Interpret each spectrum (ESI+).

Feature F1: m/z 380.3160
strong (>30%): 102.055 [C4H8NO2+] 380.316 [precursor]
medium (5-30%): 301.254 303.266 320.293 95.084 135.118 81.071 [C6H9+] 163.077 319.264 [C21H35O2+ (loss of C2H7NO)] 109.101 [C8H13+] 302.260 113.059 [C6H9O2+] 319.232 333.211 223.971 117.069 [C9H9+] 149.137 145.106
weak (<5%): 203.188 104.070 [C4H10NO2+] 133.101 [C10H13+] 171.067 81.032 152.153 189.164 [C14H21+] 217.188 246.245
What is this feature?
Composition C23H42NO3+; not identified further. (p = 0.97). Retention 354 s.

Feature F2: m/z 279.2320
strong (>30%): 279.232 [precursor] 153.128 [C10H17O+] 81.071 [C6H9+] 123.118 [C9H15+] 261.221 [C18H29O+ (loss of H2O)]
medium (5-30%): 121.101 [C9H13+] 95.085 [C7H11+] 149.133 [C11H17+] 183.138 [C11H19O2+ (loss of C7H12)] 109.102 [C8H13+] 243.211 [C18H27+ (loss of 2 H2O)] 135.081 [C9H11O+] 163.118 150.028 107.084 139.075 [C8H11O2+] 164.154 270.212 135.110 105.077 195.142 83.051 223.166 142.125 149.025 277.218 99.079 137.097
Annotation?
Composition C18H31O2+; not identified further. (p = 1.00). Retention 377 s.

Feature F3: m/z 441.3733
strong (>30%): 441.372 [precursor] 423.361 [C30H47O+ (loss of H2O)] 340.321
medium (5-30%): 283.263 [C18H35O2+] 203.181 [C15H23+] 163.149 [C12H19+] 221.190 [C15H25O+] 175.148 [C13H19+] 95.085 [C7H11+] 215.178 133.102 [C10H13+] 149.133 [C11H17+] 177.164 [C13H21+] 121.100 233.190 [C16H25O+] 201.163 424.366 109.101 [C8H13+] 147.116 [C11H15+] 217.196 [C16H25+] 161.133 [C12H17+] 119.086 [C9H11+] 247.208 219.176 189.164 [C14H21+] 135.116 [C10H15+] 193.160 187.149 [C14H19+]
Which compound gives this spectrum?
Composition C30H49O2+; not identified further. Class: Prenol lipids. (p = 1.00). Retention 388 s.

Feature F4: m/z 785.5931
strong (>30%): 357.279 [C24H37O2+]
medium (5-30%): 358.282 375.289 [C24H39O3+] 785.593 [precursor] 339.267 [C24H35O+]
weak (<5%): 215.179 376.292 195.138 359.285 767.583 221.155 321.258 247.169 243.212 135.118
Identity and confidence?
Composition C48H81O8+; not identified further. Class: Steroids and steroid derivatives. (p = 1.00). Retention 315 s.
Possible structures for C24H40O4 [2M+H]+ (probability): ChenoDeoxyCholic acid, CC(CCC(=O)O)C1CCC2C3C(O)CC4CC(O)CCC4(C)C3CCC12C (30%); Hyodeoxycholic acid, CC(CCC(=O)O)C1CCC2C3CC(O)C4CC(O)CCC4(C)C3CCC12C (6%); other (64%)

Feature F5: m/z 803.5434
strong (>30%): 413.266 [C24H38NaO4+]
medium (5-30%): 414.270 803.544 [precursor]
weak (<5%): 605.397 415.271 605.900 431.276 606.399
Which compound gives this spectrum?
Composition C48H76NaO8+; not identified further. Class: Steroids and steroid derivatives. (p = 1.00). Retention 296 s.

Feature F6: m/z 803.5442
strong (>30%): 413.266 [C24H38NaO4+]
medium (5-30%): 414.270 803.544 [precursor]
weak (<5%): 605.399 605.899 415.272 431.277 606.401
Annotation?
Composition C48H76NaO8+; not identified further. Class: Steroids and steroid derivatives. (p = 1.00). Retention 296 s.

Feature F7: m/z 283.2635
strong (>30%): 265.253 [C18H33O+ (loss of H2O)] 247.242 [C18H31+ (loss of 2 H2O)] 135.117 [C10H15+] 85.102 [C6H13+] 97.102 [C7H13+] 139.111 [C9H15O+] 83.086 [C6H11+] 125.096 [C8H13O+]
medium (5-30%): 95.086 [C7H11+] 153.128 [C10H17O+] 266.257 121.101 [C9H13+] 181.158 163.148 149.132 195.174 [C13H23O+ (loss of C5H12O)] 283.264 [precursor] 129.091 [C7H13O2+] 167.143 [C11H19O+] 81.071 [C6H9+] 111.117 [C8H15+] 248.246 177.165 209.190 [C14H25O+ (loss of C4H10O)] 143.106 [C8H15O2+] 97.064 [C6H9O+] 191.179 185.153 [C11H21O2+ (loss of C7H14)]
Which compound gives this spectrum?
Composition C18H35O2+; not identified further. (p = 1.00). Retention 382 s.

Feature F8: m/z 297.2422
strong (>30%): 279.232 [C18H31O2+ (loss of H2O)] 169.123 [C10H17O2+] 297.240 [precursor]
medium (5-30%): 109.100 [C8H13+] 95.085 [C7H11+] 280.235 209.157 127.111 [C8H15O+] 81.070 [C6H9+] 123.118 155.144 [C10H19O+] 153.126 243.211 [C18H27+ (loss of 3 H2O)] 261.219 149.135 83.084 181.122 [C11H17O2+] 251.238 [C17H31O+ (loss of CH2O2)] 135.116 [C10H15+] 133.101 [C10H13+] 139.113 137.131 191.144 107.083 170.119
weak (<5%): 252.239 179.138 85.101 [C6H13+]
What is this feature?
Composition C18H33O3+; not identified further. (p = 1.00). Retention 373 s.

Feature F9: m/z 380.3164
strong (>30%): 380.316 [precursor] 102.054 [C4H8NO2+]
medium (5-30%): 320.296 [C21H38NO+ (loss of C2H4O2)] 360.313 263.237 [C18H31O+] 107.083 133.100 203.178 303.264 83.049 [C5H7O+] 373.229 95.086 [C7H11+] 302.270 [C17H36NO3+ (loss of C6H6)] 321.260 198.176 96.027 137.088 170.132 284.137 332.305 334.273 159.105 137.132 258.135 277.139 173.099 337.216 319.263 [C21H35O2+ (loss of C2H7NO)]
Best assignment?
Composition C23H42NO3+; not identified further. (p = 0.93). Retention 356 s.

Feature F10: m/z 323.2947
strong (>30%): 323.295 [precursor]
medium (5-30%): 287.273 [C21H35+ (loss of 2 H2O)] 95.085 [C7H11+] 81.070 [C6H9+] 321.241 121.101 [C9H13+] 305.284 [C21H37O+ (loss of H2O)] 135.117 [C10H15+] 109.101 [C8H13+] 93.071 [C7H9+] 83.086 [C6H11+] 97.103 87.043 119.085 [C9H11+] 91.055 [C7H7+] 137.131 147.115 123.118 149.137 133.100 111.116 [C8H15+] 161.133 [C12H17+] 205.198 107.086 [C8H11+] 189.164 306.286 105.069 [C8H9+] 101.060 [C5H9O2+]
What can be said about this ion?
Composition C21H39O2+; not identified further. (p = 0.99). Retention 394 s.

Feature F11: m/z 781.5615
strong (>30%): 391.284 [C24H39O4+] 373.274 [C24H37O3+] 355.263 [C24H35O2+] 309.258 [C23H33+]
medium (5-30%): 392.287 374.277 337.252 [C24H33O+] 356.266 310.261 145.102 [C11H13+]
weak (<5%): 393.290 215.179 199.148 338.256 245.153 319.241 149.132 201.165 327.268 357.269
What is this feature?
Composition C48H77O8+; not identified further. Class: Steroids and steroid derivatives. (p = 1.00). Retention 296 s.

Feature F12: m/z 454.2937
strong (>30%): 313.274 [C19H37O3+] 454.293 [precursor]
medium (5-30%): 314.278 436.281 [C21H43NO6P+ (loss of H2O)] 393.241 [C19H38O6P+ (loss of C2H7NO)] 282.280 [C18H36NO+] 216.060 437.286
weak (<5%): 155.011 [C3H8O5P+] 394.244 315.277 451.353 142.024 438.296 85.098
Which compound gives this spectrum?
Lipid: LPE 16:0 (C21H44NO7P, [M+H]+). Retention 342 s.

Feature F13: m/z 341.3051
strong (>30%): 323.294 [C21H39O2+ (loss of H2O)] 287.273 [C21H35+ (loss of 3 H2O)] 95.086 [C7H11+] 121.102 [C9H13+] 81.071 [C6H9+] 109.102 [C8H13+] 135.116 [C10H15+] 305.282
medium (5-30%): 123.116 [C9H15+] 97.101 [C7H13+] 324.298 107.086 [C8H11+] 87.044 [C4H7O2+] 93.071 163.147 [C12H19+] 147.119 151.149 [C11H19+] 133.101 [C10H13+] 83.086 [C6H11+] 161.130 137.134 205.197 119.084 79.055 [C6H7+] 175.147 101.061 149.133 [C11H17+] 288.278
What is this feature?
Composition C21H41O3+; not identified further. Possibly formed in the source. (p = 1.00). Retention 395 s.

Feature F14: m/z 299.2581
strong (>30%): 299.258 [precursor] 141.128 [C9H17O+]
medium (5-30%): 253.253 [C17H33O+ (loss of CH2O2)] 83.086 [C6H11+] 81.070 [C6H9+] 97.102 [C7H13+] 281.248 [C18H33O2+ (loss of H2O)] 263.238 [C18H31O+ (loss of 2 H2O)] 123.118 [C9H15+] 95.087 109.102 [C8H13+] 245.223 179.143 107.086 [C8H11+] 133.102 [C10H13+] 165.130 264.241 139.146 282.252 111.117 [C8H15+] 119.087 142.132 185.151
weak (<5%): 121.100 163.147 254.256 139.112 [C9H15O+] 181.155
Annotation?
Composition C18H35O3+; not identified further. (p = 1.00). Retention 392 s.

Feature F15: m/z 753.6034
strong (>30%): 359.295 [C24H39O2+] 360.298
medium (5-30%): 749.950 750.453 341.284 [C24H37O+] 163.149 [C12H19+] 323.273 [C24H35+] 135.117 [C10H15+] 195.137 [C12H19O2+] 149.131
weak (<5%): 263.201 [C17H27O2+] 249.185 [C16H25O2+] 750.957 205.195 342.285 209.154 749.446 181.126 361.302 203.179 177.163 121.102 169.124 423.205 151.149 735.591 223.168 751.463
Which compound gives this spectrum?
Composition C48H81O6+; not identified further. Class: Steroids and steroid derivatives. (p = 1.00). Retention 369 s.

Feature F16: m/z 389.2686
strong (>30%): 371.259 [C24H35O3+ (loss of H2O)] 325.253 [C23H33O+ (loss of CH2O2 + H2O)]
medium (5-30%): 372.262 353.248 [C24H33O2+ (loss of 2 H2O)] 147.116 [C11H15+] 326.256 389.269 [precursor] 373.272 335.238 [C24H31O+ (loss of 3 H2O)] 355.262 145.102 [C11H13+] 199.148 [C15H19+] 307.242 [C23H31+ (loss of CH6O4)]
weak (<5%): 213.165 309.256 161.133 211.148 354.252 197.133 229.160 165.130 133.102 157.101 171.117 185.132 159.118 243.140 119.086
Identity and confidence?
Composition C24H37O4+; not identified further. Class: Steroids and steroid derivatives. (p = 1.00). Retention 300 s.

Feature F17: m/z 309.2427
strong (>30%): 95.086 [C7H11+] 81.070 [C6H9+] 109.100 [C8H13+] 79.054 [C6H7+] 93.071 [C7H9+] 107.086 [C8H11+] 135.118 [C10H15+]
medium (5-30%): 121.101 [C9H13+] 123.116 [C9H15+] 291.197 149.132 [C11H17+] 97.065 [C6H9O+] 165.094 307.095 249.221 [C17H29O+ (loss of C2H4O2)] 175.154 273.185 307.309 83.087 [C6H11+] 161.129 97.104 231.210 [C17H27+ (loss of C2H6O3)] 179.106 [C11H15O2+]
weak (<5%): 133.098 193.123 [C12H17O2+] 81.041 150.137 292.198
What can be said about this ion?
Composition C19H33O3+; not identified further. (p = 1.00). Retention 342 s.

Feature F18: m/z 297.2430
strong (>30%): 183.138 [C11H19O2+] 251.237 [C17H31O+ (loss of CH2O2)]
medium (5-30%): 169.159 [C11H21O+] 279.234 184.142 252.240 297.242 [precursor] 141.128 [C9H17O+] 81.070 [C6H9+] 95.086 [C7H11+]
weak (<5%): 109.102 [C8H13+] 280.237 121.101 97.102 135.115 170.165 151.147
Best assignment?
Ion C18H33O3+, likely [M+H]+ of C18H32O3; structure open. (p = 0.90). Retention 376 s.

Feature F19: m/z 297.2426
strong (>30%): 279.232 [C18H31O2+ (loss of H2O)] 169.122 [C10H17O2+] 297.240 [precursor]
medium (5-30%): 109.101 [C8H13+] 280.233 95.086 [C7H11+] 127.112 [C8H15O+] 139.110 123.117 [C9H15+] 261.220 251.238 [C17H31O+ (loss of CH2O2)] 81.069 [C6H9+] 155.145 183.141 137.133 [C10H17+] 191.143 79.058 124.122 209.152 133.106
weak (<5%): 97.099 163.150 173.131 149.134 195.137 233.235 105.070 252.243
Annotation?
Composition C18H33O3+; not identified further. (p = 1.00). Retention 374 s.

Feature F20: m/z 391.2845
strong (>30%): 373.274 [C24H37O3+ (loss of H2O)] 355.263 [C24H35O2+ (loss of 2 H2O)] 309.258 [C23H33+ (loss of CH6O4)]
medium (5-30%): 391.284 [precursor] 374.277 337.253 [C24H33O+ (loss of 3 H2O)] 356.267 145.102 [C11H13+] 310.261 215.180 [C16H23+] 199.148 [C15H19+] 149.132 [C11H17+] 201.164 [C15H21+]
weak (<5%): 338.257 159.117 319.242 [C24H31+ (loss of H8O4)] 245.153 [C16H21O2+] 213.164 [C16H21+] 161.132 [C12H17+] 227.179 147.118 133.101 185.132 375.280 327.270 [C23H35O+ (loss of CH2O2 + H2O)] 121.101 119.087 187.148
What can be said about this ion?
Level 2: 12-Ketolithocholic acid | C24H38O4 | [M+H]+ | CC(CCC(=O)O)C1CCC2C3CCC4CC(O)CCC4(C)C3CC(=O)C12C. Compound class: Lipids and lipid-like molecules > Steroids and steroid derivatives. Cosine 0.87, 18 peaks. Retention 297 s.

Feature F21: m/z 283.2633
strong (>30%): 265.252 [C18H33O+ (loss of H2O)] 247.242 [C18H31+ (loss of 2 H2O)] 83.086 [C6H11+] 153.127 [C10H17O+]
medium (5-30%): 149.132 [C11H17+] 139.111 [C9H15O+] 97.101 [C7H13+] 85.102 [C6H13+] 167.143 [C11H19O+] 163.148 283.263 [precursor] 195.174 [C13H23O+ (loss of C5H12O)] 111.081 [C7H11O+] 135.117 [C10H15+] 125.096 [C8H13O+] 266.256 121.102 [C9H13+] 181.159 [C12H21O+] 177.164 191.180 97.065 [C6H9O+] 111.117 [C8H15+] 109.101 [C8H13+] 95.086 [C7H11+] 81.070 [C6H9+] 248.245 143.106 [C8H15O2+] 115.075 [C6H11O2+]
What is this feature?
Composition C18H35O2+; not identified further. (p = 1.00). Retention 381 s.

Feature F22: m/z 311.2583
strong (>30%): 95.086 [C7H11+] 81.070 [C6H9+] 109.102 135.119 311.255 [precursor] 233.226 [C17H29+ (loss of C2H6O3)] 123.116 [C9H15+]
medium (5-30%): 121.100 251.239 137.133 [C10H17+] 83.085 [C6H11+] 149.132 [C11H17+] 111.116 [C8H15+] 97.100 [C7H13+] 107.086 [C8H11+] 151.150 163.149 [C12H19+] 165.162 309.239 93.069 [C7H9+]
weak (<5%): 234.231 96.089 97.063 122.103 85.101 [C6H13+] 125.131 110.105 294.257
What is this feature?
Composition C19H35O3+; not identified further. Class: Fatty Acyls. (p = 1.00). Retention 383 s.

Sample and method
Organism or sample type: Homo sapiens
MS platform: maXis
This injection: material: feces
Project: Danone fermentation study
